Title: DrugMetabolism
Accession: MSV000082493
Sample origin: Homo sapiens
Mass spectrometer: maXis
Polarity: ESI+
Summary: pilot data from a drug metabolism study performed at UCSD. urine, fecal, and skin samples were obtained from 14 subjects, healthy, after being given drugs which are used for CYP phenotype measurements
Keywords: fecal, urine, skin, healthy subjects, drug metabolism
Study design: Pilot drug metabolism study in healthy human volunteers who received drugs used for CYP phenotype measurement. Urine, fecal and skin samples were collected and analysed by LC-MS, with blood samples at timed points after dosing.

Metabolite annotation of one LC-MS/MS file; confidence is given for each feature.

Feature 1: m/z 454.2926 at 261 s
strong (>30%): 313.274 [C19H37O3+ (loss of C2H8NO4P)] 436.284 454.291 [C21H45NO7P+ (precursor)]
medium (5-30%): 142.025 [C2H9NO4P+] 216.066 282.279 [C18H36NO+ (loss of C3H9O6P)] 314.273 393.236 [C19H38O6P+ (loss of C2H7NO)] 409.193
weak (<5%): 198.055 208.891 239.222 246.900 301.197 315.281 368.202 394.252 437.279
Fragments are those of a lysophosphatidylethanolamine. Mass fits LPE 16:0, C21H44NO7P, as [M+H]+. The spectrum gives chain length, not branching or attachment site.

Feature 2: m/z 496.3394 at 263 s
strong (>30%): 184.071 [C5H15NO4P+] 496.340 [C24H51NO7P+ (precursor)]
medium (5-30%): 104.106 [C5H14NO+] 258.105 478.324 [C24H49NO6P+ (loss of H2O)]
weak (<5%): 86.094 105.113 159.117 [C12H15+] 185.076 313.268 324.923 370.773 378.901 385.187 413.306 433.001 437.260 459.343
Composition C24H51NO7P+; not identified further. Likely class: Glycerophospholipids.

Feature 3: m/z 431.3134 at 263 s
strong (>30%): 395.292 [C27H39O2+ (loss of 2 H2O)] 413.304 [C27H41O3+ (loss of H2O)] 431.314 [C27H43O4+ (precursor)]
medium (5-30%): 135.110 177.127 [C12H17O+] 201.159 225.125 [C16H17O+] 227.136 253.190 271.208 295.199 297.219 [C21H29O+ (loss of C6H14O3)] 301.218 310.770 319.214 374.152 386.875 396.300 [C27H40O2+•]
Composition C27H43O4+; not identified further.

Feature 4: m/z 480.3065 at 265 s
strong (>30%): 339.291 480.313
medium (5-30%): 173.024 189.131 216.056 221.023 265.249 297.222 [C21H29O+ (loss of C2H18NO6P)] 308.163 308.292 [C20H38NO+ (loss of C3H9O6P)] 340.296 357.202 [C15H34O7P+ (loss of C8H13N)] 413.099 414.787 446.242 458.531 460.275 462.297 [C23H45NO6P+ (loss of H2O)]
Fragments are those of a lysophosphatidylethanolamine. Mass fits LPE 18:1, C23H46NO7P, as [M+H]+.

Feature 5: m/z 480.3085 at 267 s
strong (>30%): 339.288 [C21H39O3+ (loss of C2H8NO4P)] 480.311 [C23H47NO7P+ (precursor)]
medium (5-30%): 216.061 [C5H15NO6P+] 340.293 341.304 [C21H41O3+ (loss of C2H6NO4P)] 419.255 [C21H40O6P+ (loss of C2H7NO)] 462.294 [C23H45NO6P+ (loss of H2O)]
weak (<5%): 111.114 124.013 142.020 198.050 265.251 [C18H33O+] 308.294 309.302 463.291 463.319 477.298 478.302
Lipid: LPE 18:1 (C23H46NO7P, [M+H]+).

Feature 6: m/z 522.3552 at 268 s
strong (>30%): 104.106 [C5H14NO+] 184.071 [C5H15NO4P+] 522.352 [C26H53NO7P+ (precursor)]
medium (5-30%): 86.098 185.036 [C8H10O3P+] 234.153 274.014 330.000 339.283 340.326 433.272 451.756 459.357 476.035 480.261 482.243 504.318 519.335
Level 3: LPC 18:1 | C26H52NO7P | [M+H]+.

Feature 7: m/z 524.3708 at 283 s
strong (>30%): 184.072 [C5H15NO4P+] 341.301 [C21H41O3+ (loss of C5H14NO4P)] 524.373 [C26H55NO7P+ (precursor)]
medium (5-30%): 88.040 [C3H6NO2+] 104.106 [C5H14NO+] 125.003 172.017 183.900 240.062 [C7H15NO6P+] 267.196 283.125 333.242 339.222 408.178 485.332 500.249 505.351 506.350
Fragments are those of a lysophosphatidylcholine. Mass fits LPC 18:0, C26H54NO7P, as [M+H]+. The spectrum gives chain length, not branching or attachment site.

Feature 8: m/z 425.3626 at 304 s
strong (>30%): 389.342 [C26H45O2+ (loss of 2 H2O)] 390.346
medium (5-30%): 79.054 [C6H7+] 111.124 147.116 [C11H15+] 177.984 213.127 222.015 263.236 [C18H31O+ (loss of C8H18O3)] 306.200 363.323 [C24H43O2+ (loss of C2H6O2)] 371.334 372.306 377.305 [C24H41O3+ (loss of C2H8O)] 391.340 407.352 [C26H47O3+ (loss of H2O)] 409.161 409.327 [C25H45O4+ (loss of CH4)]
Best ion formula, uncertain: C26H49O4+. Likely class: Fatty Acyls.
